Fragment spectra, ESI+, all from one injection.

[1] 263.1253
strong (>30%): 263.1252 [C13H20NaO4+ precursor]
medium (5-30%): 227.1274 [C12H19O4+ (CHNa lost)] 189.1122 [C9H17O4+ (C4H3Na lost)] 191.1066 [C12H15O2+ (CH5NaO2 lost)] 181.1222 [C11H17O2+ (C2H3NaO2 lost)] 163.1117 [C11H15O+ (C2H5NaO3 lost)] 81.0700 [C6H9+ (C7H11NaO4 lost)] 229.1072 111.0441 [C6H7O2+ (C7H13NaO2 lost)] 125.0960 109.1012 [C8H13+ (C5H7NaO4 lost)] 107.0856 [C8H11+ (C5H9NaO4 lost)] 93.0699 [C7H9+ (C6H11NaO4 lost)] 109.0648 [C7H9O+ (C6H11NaO3 lost)] 95.0855 [C7H11+ (C6H9NaO4 lost)] 124.1202 121.1012 119.0855 [C9H11+ (C4H9NaO4 lost)] 133.1010 228.1310 67.0545 [C5H7+ (C8H13NaO4 lost)] 147.1169 [C11H15+ (C2H5NaO4 lost)] 123.1168 [C9H15+ (C4H5NaO4 lost)] 99.0440 [C5H7O2+ (C8H13NaO2 lost)] 171.1014 [C9H15O3+ (C4H5NaO lost)] 135.0804 173.0962 [C12H13O+ (CH7NaO3 lost)]
weak (<5%): 209.1168 [C12H17O3+ (CH3NaO lost)] 145.1012 [C11H13+ (C2H7NaO4 lost)] 71.0494 [C4H7O+ (C9H13NaO3 lost)] 188.1363 245.1546 157.1010 [C12H13+ (CH7NaO4 lost)] 95.0492 [C6H7O+ (C7H13NaO3 lost)] 97.1012 [C7H13+ (C6H7NaO4 lost)] 149.0961
Interpretation: Composition C13H20NaO4+; not identified further. This ion alone may not settle the call. Estimated probability 0.96. Retention time: 145 s.

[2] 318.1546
strong (>30%): 85.0285 [C4H5O2+] 121.0648 [C8H9O+ (C6H15NO6 lost)] 145.0496 [C6H9O4+ (C8H15NO3 lost)] 127.0390 [C6H7O3+ (C8H17NO4 lost)]
medium (5-30%): 97.0285 [C5H5O2+] 180.0869 187.0756 [C12H11O2+ (C2H13NO5 lost)] 157.0499 69.0339 [C4H5O+] 91.0390 [C3H7O3+] 205.0863 [C12H13O3+ (C2H11NO4 lost)] 153.0553 99.0440 [C5H7O2+] 109.0288 [C6H5O2+] 61.0288 [C2H5O2+]
weak (<5%): 73.0287 [C3H5O2+] 247.0963 [C14H15O4+ (H9NO3 lost)] 156.1021 86.0319 125.0238 57.0340 [C3H5O+] 150.0629 122.0683 149.0600 259.1149 163.0600 [C6H11O5+ (C8H13NO2 lost)] 146.0532 203.0521 81.0337 [C5H5O+] 265.1077 318.1575 [C14H24NO7+ precursor] 229.0864 [C14H13O3+ (H11NO4 lost)] 125.0594 97.0649 179.0708 111.0444
Interpretation: Level 2: Salidroside | C14H20O7 | [M+NH4]+ | OCC1OC(OCCc2ccc(O)cc2)C(O)C(O)C1O The isomer 2-[4-(2-hydroxyethyl)phenoxy]-6-(hydroxymethyl)oxane-3,4,5-triol (OCCc1ccc(OC2OC(CO)C(O)C(O)C2O)cc1) fits about as well. Compound class: Organic oxygen compounds > Organooxygen compounds. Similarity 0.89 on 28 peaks. Retention time: 33 s.

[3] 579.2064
strong (>30%): 167.0704 [C9H11O3+]
medium (5-30%): 181.0495 [C9H9O4+] 173.0598 [C11H9O2+] 87.0441 [C4H7O2+] 417.1544 [C22H25O8+ (C6H10O5 lost)] 387.1440 [C21H23O7+ (C7H12O6 lost)] 579.2079 [C28H35O13+ precursor] 233.0809 [C13H13O4+] 89.0597 [C4H9O2+] 168.0738 235.0962 [C13H15O4+] 205.0862 [C12H13O3+] 133.0860
weak (<5%): 113.0598 [C6H9O2+] 267.1564 335.1466 145.0647 [C10H9O+] 287.0549 [C15H11O6+] 418.1573 388.1477 195.1014 174.0629 288.0572 182.0528 85.0286 151.0393 137.0599 149.0597
Interpretation: Composition C28H35O13+; not identified further. Likely class: Lignan glycosides. Estimated probability 1.00. Retention time: 118 s.
Possible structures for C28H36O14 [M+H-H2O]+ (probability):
- COc1cc(C2OCC3(OC4OC(CO)C(O)C(O)C4O)C(c4cc(OC)c(O)c(OC)c4)OCC23)cc(OC)c1O: 0.15
- something else: 0.85

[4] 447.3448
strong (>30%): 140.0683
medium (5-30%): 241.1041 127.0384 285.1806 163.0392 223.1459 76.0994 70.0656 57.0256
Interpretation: No annotation. Retention time: 32 s.

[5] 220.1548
strong (>30%): 185.1174 [C10H17O3+ (H2O + NH3 lost)] 151.0755 123.0804 121.1011 161.0962 167.1066 [C10H15O2+ (2 H2O + NH3 lost)] 179.1068
medium (5-30%): 105.0699 [C8H9+ (C2H13NO4 lost)] 133.1012 119.0855 [C9H11+ (CH11NO4 lost)] 145.1013 163.1118 139.1117 [C9H15O+ (CH7NO3 lost)] 203.1068 135.0804 95.0492 [C6H7O+ (C4H15NO3 lost)] 81.0700 [C6H9+ (C4H13NO4 lost)] 175.0754 95.0855 [C7H11+ (C3H11NO4 lost)] 175.1118 99.0440 [C5H7O2+ (C5H15NO2 lost)] 71.0495 [C4H7O+ (C6H15NO3 lost)] 107.0855 [C8H11+ (C2H11NO4 lost)] 93.0699 [C7H9+ (C3H13NO4 lost)] 163.0754 109.0648 [C7H9O+ (C3H13NO3 lost)] 123.1168 [C9H15+ (CH7NO4 lost)] 159.0803 131.0855 [C10H11+ (H11NO4 lost)] 157.1013 149.0961 121.0649 [C8H9O+ (C2H13NO3 lost)] 97.0648 [C6H9O+ (C4H13NO3 lost)] 147.0806 125.0597 [C7H9O2+ (C3H13NO2 lost)] 189.0910
Interpretation: Composition C10H22NO4+; not identified further. Estimated probability 0.94. Retention time: 115 s.

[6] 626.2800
strong (>30%): 297.1476 [C19H21O3+] 279.1374 [C19H19O2+]
medium (5-30%): 298.1511 307.1512 115.0390 [C5H7O3+] 237.0912 [C16H13O2+] 97.0284 [C5H5O2+] 321.1479 [C21H21O3+] 280.1406 133.0495 [C5H9O4+] 223.0755 [C15H11O2+] 99.0805 [C6H11O+] 345.1487 85.0285 [C4H5O2+] 303.1369 [C21H19O2+] 87.0442 [C4H7O2+] 107.0490 [C7H7O+] 251.1066 [C17H15O2+] 69.0338 [C4H5O+] 211.0760 [C14H11O2+] 339.1586 [C21H23O4+] 363.1588 261.1266 [C19H17O+] 353.1940 [C19H29O6+] 341.1929
weak (<5%): 315.1611 375.1601 133.0648 [C9H9O+] 181.0493 [C9H9O4+] 267.1568 308.1537 346.1537 381.1706 225.0918 447.3470 199.0752
Interpretation: C30H44NO13+; most likely C30H40O13 as [M+NH4]+. No structure assigned. Likely class: Lignan glycosides. Estimated probability 0.98. Retention time: 136 s.

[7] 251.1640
strong (>30%): 251.1620 [C15H23O3+ precursor]
medium (5-30%): 99.0440 [C5H7O2+ (C10H16O lost)] 123.0804 107.0855 [C8H11+ (C7H12O3 lost)] 233.1534 [C15H21O2+ (H2O lost)] 93.0699 [C7H9+ (C8H14O3 lost)] 109.0648 [C7H9O+ (C8H14O2 lost)] 133.1012 95.0855 [C7H11+ (C8H12O3 lost)] 85.0649 [C5H9O+ (C10H14O2 lost)] 81.0701 [C6H9+ (C9H14O3 lost)] 125.0961 175.1118 109.0284 121.1011 105.0699 [C8H9+ (C7H14O3 lost)] 145.1013 [C11H13+ (C4H10O3 lost)] 95.0491 147.1169 [C11H15+ (C4H8O3 lost)] 119.0855 [C9H11+ (C6H12O3 lost)] 135.0805 149.0963 173.1326 [C13H17+ (C2H6O3 lost)] 233.1179 71.0495 [C4H7O+ (C11H16O2 lost)] 191.1061 [C12H15O2+ (C3H8O lost)] 109.1012 [C8H13+ (C7H10O3 lost)] 111.0804 [C7H11O+ (C8H12O2 lost)] 215.1434 151.1119 131.0856 [C10H11+ (C5H12O3 lost)] 135.1169 [C10H15+ (C5H8O3 lost)] 149.1326 [C11H17+ (C4H6O3 lost)] 163.1118 [C11H15O+ (C4H8O2 lost)] 157.1012 67.0546 [C5H7+ (C10H16O3 lost)]
Interpretation: Level 3: related to the [M+H-H2O]+ ion of 2-Methyl-6-methylidene-9-propan-2-yl-11-oxatricyclo[6.2.1.01,5]undecan-8-ol, C=C1CC2(O)OC3(CC2C(C)C)C(C)CCC13, with +O2 (+31.9898 Da). 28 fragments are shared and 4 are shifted. That gives C15H23O3+. The link is tentative. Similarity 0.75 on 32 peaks. Retention time: 166 s.

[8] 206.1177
strong (>30%): 206.1177 [C12H16NO2+ precursor] 137.0598 [C8H9O2+ (C4H7N lost)]
medium (5-30%): 70.0654 [C4H8N+ (C8H8O2 lost)] 147.0417 149.0962 191.0940 [C11H13NO2+•] 123.0804 138.0630
weak (<5%): 151.0754 [C9H11O2+ (C3H5N lost)] 107.0855 [C8H11+ (C4H5NO2 lost)] 95.0856 95.0491 141.0910 147.1167 93.0699 161.0598 97.0647 83.0492 105.0699 148.0447 189.1273 147.0802 119.0855 81.0700 135.0805 81.0575 121.1009 99.0442 161.0961 131.0858 109.0647 169.0862
Interpretation: Composition C12H16NO2+; not identified further. Estimated probability 0.97. Retention time: 78 s.

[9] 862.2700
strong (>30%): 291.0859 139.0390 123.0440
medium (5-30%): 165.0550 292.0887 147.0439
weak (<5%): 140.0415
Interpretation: No confident match or formula. Retention time: 79 s.

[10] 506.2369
strong (>30%): 309.1478 [C20H21O3+ (C6H15NO6 lost)]
medium (5-30%): 310.1511 227.1277 [C12H19O4+] 137.0598 [C8H9O2+] 245.1379 [C12H21O5+] 125.0961 133.0648 [C9H9O+] 189.1121 [C9H17O4+] 161.0597 [C10H9O2+] 162.0677 107.0492 [C7H7O+] 107.0856 [C8H11+]
weak (<5%): 453.2487 147.0803 [C10H11O+] 135.0804 163.0752 [C10H11O2+] 185.0963 [C13H13O+] 97.1012 [C7H13+] 283.1530 [C15H23O5+] 93.0699 [C7H9+] 133.1012 81.0701 [C6H9+] 153.0909 [C9H13O2+] 209.1171 277.1206 95.0492 109.0648 235.0753 119.0855 95.0857 99.0441 191.1067 149.0962 255.1017 123.0805 163.1119
Interpretation: C26H36NO9+; most likely C26H32O9 as [M+NH4]+. No structure assigned. Estimated probability 0.95. Retention time: 167 s.

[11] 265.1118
strong (>30%): 122.0713 [C6H8N3+ (C6H9NOS lost)] 144.0478 [C6H10NOS+ (C6H7N3 lost)]
medium (5-30%): 123.0553 [C6H7N2O+ (C6H10N2S lost)] 123.0747
weak (<5%): 200.1281 81.0449 246.1336 145.0513
Interpretation: Composition C12H17N4OS+; not identified further. Likely class: Diazines. Estimated probability 1.00. Retention time: 21 s.

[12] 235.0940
strong (>30%): 235.0939 [C11H16NaO4+ precursor] 181.0860 [C10H13O3+ (CH3NaO lost)] 153.0910 [C9H13O2+ (C2H3NaO2 lost)] 199.0966 [C10H15O4+ (CHNa lost)] 155.1066 [C9H15O2+ (C2HNaO2 lost)]
medium (5-30%): 139.0754 [C8H11O2+ (C3H5NaO2 lost)] 95.0492 [C6H7O+ (C5H9NaO3 lost)] 201.1118 124.0756 93.0697 [C7H9+ (C4H7NaO4 lost)] 163.0752 [C10H11O2+ (CH5NaO2 lost)] 111.0802 [C7H11O+ (C4H5NaO3 lost)] 81.0700 [C6H9+ (C5H7NaO4 lost)] 107.0854 [C8H11+ (C3H5NaO4 lost)] 125.0959 155.0699 [C8H11O3+ (C3H5NaO lost)] 99.0440 [C5H7O2+ (C6H9NaO2 lost)] 109.0647 [C7H9O+ (C4H7NaO3 lost)] 97.0648 [C6H9O+ (C5H7NaO3 lost)] 181.1221 83.0491 [C5H7O+ (C6H9NaO3 lost)] 183.1016 [C10H15O3+ (CHNaO lost)] 217.0851 137.0597 [C8H9O2+ (C3H7NaO2 lost)] 127.0752 [C7H11O2+ (C4H5NaO2 lost)] 71.0493 [C4H7O+ (C7H9NaO3 lost)] 109.1012 [C8H13+ (C3H3NaO4 lost)] 135.0797 123.0804
weak (<5%): 122.0601 179.1061 85.0649 [C5H9O+ (C6H7NaO3 lost)] 182.0896 175.0747 [C11H11O2+ (H5NaO2 lost)] 137.0955 [C9H13O+ (C2H3NaO3 lost)] 154.0940
Interpretation: Composition C11H16NaO4+; not identified further. This ion alone may not settle the call. Estimated probability 0.97. Retention time: 72 s.

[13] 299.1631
strong (>30%): 107.0491 [C7H7O+ (C12H16O2 lost)] 133.0648 [C9H9O+ (C10H14O2 lost)] 183.1016 [C10H15O3+ (C9H8 lost)] 99.0440 [C5H7O2+] 134.0681 108.0525 71.0494 [C4H7O+]
medium (5-30%): 165.0911 [C10H13O2+ (C9H10O lost)] 95.0491 [C6H7O+] 95.0855 [C7H11+] 127.1117 [C8H15O+ (C11H8O2 lost)] 111.0805 [C7H11O+ (C12H12O2 lost)] 109.0647 [C7H9O+ (C12H14O2 lost)] 123.0804 263.1646 125.0597 [C7H9O2+ (C12H14O lost)] 135.0805 177.0910 [C11H13O2+ (C8H10O lost)] 81.0700 [C6H9+] 207.1017 [C12H15O3+ (C7H8 lost)] 265.1431 93.0699 [C7H9+] 155.1067 [C9H15O2+ (C10H8O lost)] 97.0648 [C6H9O+] 195.1011 [C11H15O3+ (C8H8 lost)] 105.0699 [C8H9+ (C11H14O3 lost)] 137.0961 [C9H13O+ (C10H10O2 lost)] 151.1118 [C10H15O+ (C9H8O2 lost)] 107.0855 [C8H11+ (C11H12O3 lost)] 133.1011 245.1535 [C16H21O2+ (C3H2O lost)] 119.0855 [C9H11+ (C10H12O3 lost)] 85.0648 [C5H9O+] 125.0961 153.0910 [C9H13O2+ (C10H10O lost)] 99.0804 [C6H11O+]
Interpretation: Composition C19H23O3+; not identified further. Estimated probability 1.00. Retention time: 137 s.

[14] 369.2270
strong (>30%): 125.0960 369.2264 [C20H33O6+ precursor] 101.0597 [C5H9O2+] 189.1121 [C9H17O4+ (C11H16O2 lost)] 97.1012 [C7H13+] 153.0909 [C9H13O2+] 107.0855 [C8H11+]
medium (5-30%): 93.0699 [C7H9+] 55.0547 [C4H7+] 81.0700 [C6H9+] 209.1170 95.0854 [C7H11+] 123.0804 67.0545 [C5H7+] 99.0440 [C5H7O2+] 83.0856 [C6H11+] 135.0804 121.1011 79.0543 [C6H7+] 111.0804 [C7H11O+] 109.1011 [C8H13+] 119.0855 [C9H11+] 109.0647 [C7H9O+] 143.1065 83.0492 [C5H7O+] 171.1014 [C9H15O3+ (C11H18O3 lost)] 127.0752 [C7H11O2+] 95.0491 [C6H7O+] 163.1118 [C11H15O+] 71.0494 [C4H7O+] 133.1011 99.0803 97.0648 [C6H9O+] 69.0701 [C5H9+] 149.0960 125.0596 [C7H9O2+]
Interpretation: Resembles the [M+H-H2O]+ spectrum of 2-[5-[2-[2-[5-(2-oxopropyl)oxolan-2-yl]propanoyloxy]butyl]oxolan-2-yl]propanoic acid (CCC(CC1CCC(C(C)C(=O)O)O1)OC(=O)C(C)C1CCC(CC(C)=O)O1, m/z 381.2272); the precursor differs by -C. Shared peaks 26, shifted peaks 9. That gives C20H33O6+. Treat the relationship as a lead only. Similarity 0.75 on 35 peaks. Retention time: 173 s.

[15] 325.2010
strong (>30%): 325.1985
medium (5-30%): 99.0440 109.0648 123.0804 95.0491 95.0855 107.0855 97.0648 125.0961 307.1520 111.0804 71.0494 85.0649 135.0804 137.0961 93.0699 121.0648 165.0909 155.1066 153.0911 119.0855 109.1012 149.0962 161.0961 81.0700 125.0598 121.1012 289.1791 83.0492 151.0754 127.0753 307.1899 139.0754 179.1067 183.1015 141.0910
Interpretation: No annotation. Retention time: 136 s.

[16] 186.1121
strong (>30%): 151.0755 [C9H11O2+ (H2O + NH3 lost)] 123.0805 169.0860 [C9H13O3+ (NH3 lost)] 141.0911 [C8H13O2+ (CH3NO lost)] 133.0648 [C9H9O+ (2 H2O + NH3 lost)] 125.0598 [C7H9O2+ (C2H7NO lost)] 81.0700 [C6H9+ (C3H7NO3 lost)] 109.0648 [C7H9O+ (C2H7NO2 lost)] 95.0856 [C7H11+ (C2H5NO3 lost)] 97.0649 [C6H9O+ (C3H7NO2 lost)] 111.0805 [C7H11O+ (C2H5NO2 lost)]
medium (5-30%): 105.0699 [C8H9+ (CH7NO3 lost)] 127.0754 [C7H11O2+ (C2H5NO lost)] 85.0286 [C4H5O2+ (C5H11NO lost)] 99.0804 [C6H11O+ (C3H5NO2 lost)] 139.0757 [C8H11O2+ (CH5NO lost)] 93.0699 [C7H9+ (C2H7NO3 lost)] 79.0544 [C6H7+ (C3H9NO3 lost)] 107.0855 [C8H11+ (CH5NO3 lost)] 101.0597 [C5H9O2+ (C4H7NO lost)] 125.0962 99.0440 [C5H7O2+ (C4H9NO lost)] 71.0494 [C4H7O+ (C5H9NO2 lost)] 167.0704 167.1067 85.0648 [C5H9O+ (C4H7NO2 lost)] 55.0548 [C4H7+ (C5H9NO3 lost)] 111.0441 [C6H7O2+ (C3H9NO lost)] 121.0647 [C8H9O+ (CH7NO2 lost)] 163.9403 83.0494 [C5H7O+ (C4H9NO2 lost)] 155.0343 121.1012 55.9349 143.0700 [C7H11O3+ (C2H5N lost)] 69.0703 [C5H9+ (C4H7NO3 lost)]
Interpretation: Composition C9H16NO3+; not identified further. Estimated probability 0.99. Retention time: 66 s.

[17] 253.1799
strong (>30%): 235.1693 [C15H23O2+ (H2O lost)] 107.0855 [C8H11+ (C7H14O3 lost)] 95.0855 [C7H11+ (C8H14O3 lost)] 81.0700 [C6H9+ (C9H16O3 lost)] 253.1797 [C15H25O3+ precursor] 125.0597 [C7H9O2+ (C8H16O lost)] 85.0649 [C5H9O+ (C10H16O2 lost)] 133.1011 69.0702 [C5H9+ (C10H16O3 lost)] 93.0699 [C7H9+ (C8H16O3 lost)] 71.0858 [C5H11+ (C10H14O3 lost)] 119.0854 [C9H11+ (C6H14O3 lost)] 109.1012 [C8H13+ (C7H12O3 lost)] 97.0648 [C6H9O+ (C9H16O2 lost)] 99.0804 [C6H11O+ (C9H14O2 lost)] 121.1011 159.1167 [C12H15+ (C3H10O3 lost)] 123.0804 105.0698 [C8H9+ (C7H16O3 lost)] 207.1744 [C14H23O+ (CH2O2 lost)] 67.0546 [C5H7+ (C10H18O3 lost)] 175.1481 [C13H19+ (C2H6O3 lost)] 135.1167 [C10H15+ (C5H10O3 lost)] 217.1589 [C15H21O+ (2 H2O lost)] 109.0649 [C7H9O+ (C8H16O2 lost)] 99.0441 [C5H7O2+ (C10H18O lost)]
medium (5-30%): 147.1167 [C11H15+ (C4H10O3 lost)] 57.0703 [C4H9+ (C11H16O3 lost)] 199.1480 [C15H19+ (3 H2O lost)] 235.1335 83.0856 [C6H11+ (C9H14O3 lost)] 95.0491 [C6H7O+ (C9H18O2 lost)] 137.0961 [C9H13O+ (C6H12O2 lost)] 113.0961 [C7H13O+ (C8H12O2 lost)] 193.1586 [C13H21O+ (C2H4O2 lost)] 151.1117 [C10H15O+ (C5H10O2 lost)]
Interpretation: Composition C15H25O3+; not identified further. Estimated probability 1.00. Retention time: 198 s.

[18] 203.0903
strong (>30%): 121.0648 [C8H9O+ (CH6O4 lost)] 125.0597 [C7H9O2+ (C2H6O3 lost)] 185.0812 [C9H13O4+ (H2O lost)] 139.0755 [C8H11O2+ (CH2O2 + H2O lost)] 167.0704 [C9H11O3+ (2 H2O lost)] 99.0440 [C5H7O2+ (C4H8O3 lost)] 149.0597 [C9H9O2+ (3 H2O lost)] 143.0704 [C7H11O3+ (C2H4O2 lost)] 97.0648 [C6H9O+ (C3H6O4 lost)] 85.0285 [C4H5O2+ (C5H10O3 lost)] 79.0544 [C6H7+ (C3H8O5 lost)] 156.1386 114.0551 86.0602 93.0700 [C7H9+ (C2H6O5 lost)] 81.0699 [C6H9+ (C3H6O5 lost)] 107.0493 [C7H7O+ (C2H8O4 lost)] 123.0805
medium (5-30%): 109.0649 [C7H9O+ (C2H6O4 lost)] 96.0444 111.0804 [C7H11O+ (C2H4O4 lost)] 71.0495 [C4H7O+ (C5H8O4 lost)] 101.0233 [C4H5O3+ (C5H10O2 lost)] 58.0655 83.0492 [C5H7O+ (C4H8O4 lost)] 95.0494 [C6H7O+ (C3H8O4 lost)] 169.0861 84.9598 95.0855 [C7H11+ (C2H4O5 lost)] 184.0961 141.0908 [C8H13O2+ (CH2O3 lost)] 167.1065 151.0754 55.0184 [C3H3O+ (C6H12O4 lost)] 125.0962 127.0755 [C7H11O2+ (C2H4O3 lost)]
Interpretation: Composition C9H15O5+; not identified further. Estimated probability 0.96. Retention time: 36 s.

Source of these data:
Source: Homo sapiens
MS platform: Q Exactive
Run details: method: C18 reverse phase, positive ESI, Q Exactive; extract: ethanol-water (9:1); time: day 7; material: oral cavity swab
Keywords: SEED, untargeted metabolomics, fecal
Accession: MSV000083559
